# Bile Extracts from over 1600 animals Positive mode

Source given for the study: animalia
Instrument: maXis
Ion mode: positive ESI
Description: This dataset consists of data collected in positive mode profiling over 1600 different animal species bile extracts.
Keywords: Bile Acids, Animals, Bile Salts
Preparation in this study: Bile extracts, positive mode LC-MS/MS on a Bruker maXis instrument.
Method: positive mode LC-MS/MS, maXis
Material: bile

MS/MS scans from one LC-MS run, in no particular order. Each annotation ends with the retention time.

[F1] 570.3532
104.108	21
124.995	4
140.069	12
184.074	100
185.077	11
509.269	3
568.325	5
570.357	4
[M+H]+ of LPC 22:5, C30H52NO7P (rule-based lipid annotation). Retention time: 5.9 min.
Fragment ions: 570.357 C30H53NO7P+ (precursor); 184.074 C5H15NO4P+; 104.108 C5H14NO+

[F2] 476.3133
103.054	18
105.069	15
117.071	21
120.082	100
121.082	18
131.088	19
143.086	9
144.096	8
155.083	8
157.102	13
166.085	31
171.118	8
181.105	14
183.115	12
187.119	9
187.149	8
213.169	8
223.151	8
[M+H]+ of C31H41NO3. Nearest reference: FA 22:6 amide of phenylalanine; the fit is partial. Retention time: 7.2 min.
Fragment ions: 183.115 C14H15+; 171.118 C13H15+; 166.085 C9H12NO2+; 157.102 C12H13+; 143.086 C11H11+; 120.082 C8H10N+; 117.071 C9H9+; 105.069 C8H9+; 103.054 C8H7+

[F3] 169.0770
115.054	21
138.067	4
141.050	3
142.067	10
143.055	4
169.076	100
Ion C11H9N2+, likely [M+H]+ of C11H8N2; structure open. (p = 0.92). Retention time: 2.5 min.
Ranked candidates for C11H8N2 [M+H]+: Norharman, c1ccc2c(c1)[nH]c1cnccc12, p=32%; Carboline, c1ccc2c(c1)[nH]c1ncccc12, p=12%; not listed, p=56%
Fragment ions: 169.076 C11H9N2+ (precursor); 115.054 C9H7+ (C2H2N2 lost)

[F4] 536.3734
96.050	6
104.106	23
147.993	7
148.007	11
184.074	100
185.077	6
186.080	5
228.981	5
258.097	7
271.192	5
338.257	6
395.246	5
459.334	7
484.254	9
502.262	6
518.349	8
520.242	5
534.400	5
LPC 19:1, C27H54NO7P, [M+H]+; lysophosphatidylcholine by its class-specific fragments. Double-bond position and branching are not determined. Retention time: 6.3 min.
Fragment ions: 271.192 C15H27O4+; 184.074 C5H15NO4P+; 104.106 C5H14NO+

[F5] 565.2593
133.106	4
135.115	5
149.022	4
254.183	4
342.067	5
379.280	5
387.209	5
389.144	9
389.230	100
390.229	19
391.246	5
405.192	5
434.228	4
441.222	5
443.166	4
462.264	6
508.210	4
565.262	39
Ion C27H42NaO11+, likely [M+Na]+ of C27H42O11; structure open. Likely class: Steroids and steroid derivatives. (p = 0.92). Retention time: 3.9 min.
Ranked candidates for C27H42O11 [M+Na]+: Cortolone-3-glucuronide, CC12CC(OC3OC(C(=O)O)C(O)C(O)C3O)CCC1CCC1C2C(=O)CC2(C)C1CCC2(O)C(O)CO, p=21%; CC12CCC(O)CC1CCC1C2C(O)CC2(C)C1CCC2(O)C(=O)COC1OC(C(=O)O)C(O)C(O)C1O, p=11%; CC12CCC(OC3OC(C(=O)O)C(O)C(O)C3O)CC1CCC1C2C(O)CC2(C)C1CCC2(O)C(=O)CO, p=8%; CC12CC(=O)C(OC3OC(C(=O)O)C(O)C(O)C3O)CC1CCC1C2C(O)CC2(C)C1CCC2(O)CCO, p=5%; not listed, p=55%
Fragment ions: 565.262 C27H42NaO11+ (precursor); 441.222 C24H34NaO6+; 405.192 C22H29O7+; 389.230 C21H34NaO5+; 149.022 C8H5O3+

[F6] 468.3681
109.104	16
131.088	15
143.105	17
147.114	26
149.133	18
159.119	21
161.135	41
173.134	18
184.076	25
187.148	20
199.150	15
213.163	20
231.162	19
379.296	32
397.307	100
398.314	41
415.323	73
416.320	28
Ion formula C27H50NO5+; adduct and structure open. Likely class: Steroids and steroid derivatives. (p = 0.99). Retention time: 5.3 min.
Fragment ions: 415.323 C27H43O3+ (2 H2O + NH3 lost); 397.307 C27H41O2+ (H9NO3 lost); 379.296 C27H39O+ (H11NO4 lost); 213.163 C16H21+; 187.148 C14H19+; 184.076 C12H10NO+; 149.133 C11H17+

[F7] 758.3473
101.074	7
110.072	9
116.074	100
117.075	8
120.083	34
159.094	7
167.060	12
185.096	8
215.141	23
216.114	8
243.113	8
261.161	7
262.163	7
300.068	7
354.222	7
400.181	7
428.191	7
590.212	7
Best formula C40H48FN7O5S as [M+H]+; not identified further. Retention time: 3.9 min.
Fragment ions: 215.141 C8H16FN6+; 159.094 C7H15N2S+

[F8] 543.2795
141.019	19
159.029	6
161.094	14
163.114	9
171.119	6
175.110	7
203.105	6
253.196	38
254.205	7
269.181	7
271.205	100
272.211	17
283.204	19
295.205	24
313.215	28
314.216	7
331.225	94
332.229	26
Ion C27H43O11+, likely [M+H]+ of C27H42O11; structure open. Likely class: Steroids and steroid derivatives. (p = 0.90). Retention time: 3.9 min.
Ranked candidates for C27H42O11 [M+H]+: CC12CCC(OC3OC(C(=O)O)C(O)C(O)C3O)CC1CCC1C2C(=O)CC2(C)C1CCC2(O)C(O)CO, p=16%; Cortolone-3-glucuronide, CC12CC(OC3OC(C(=O)O)C(O)C(O)C3O)CCC1CCC1C2C(=O)CC2(C)C1CCC2(O)C(O)CO, p=7%; CC12CCC(O)CC1CCC1C2C(O)CC2(C)C1CCC2(O)C(=O)COC1OC(C(=O)O)C(O)C(O)C1O, p=4%; not listed, p=73%
Fragment ions: 331.225 C21H31O3+; 313.215 C21H29O2+; 295.205 C21H27O+; 283.204 C20H27O+; 271.205 C19H27O+; 253.196 C19H25+; 203.105 C13H15O2+; 161.094 C11H13O+; 159.029 C6H7O5+; 141.019 C6H5O4+

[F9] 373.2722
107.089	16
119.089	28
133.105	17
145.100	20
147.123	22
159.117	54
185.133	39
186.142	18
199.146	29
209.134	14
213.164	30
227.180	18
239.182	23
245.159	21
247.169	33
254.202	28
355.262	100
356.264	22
Ion formula C24H37O3+; adduct and structure open. Likely class: Steroids and steroid derivatives. (p = 0.99). Retention time: 5.0 min.
Fragment ions: 355.262 C24H35O2+ (H2O lost); 247.169 C16H23O2+; 227.180 C17H23+; 213.164 C16H21+; 185.133 C14H17+; 159.117 C12H15+; 145.100 C11H13+
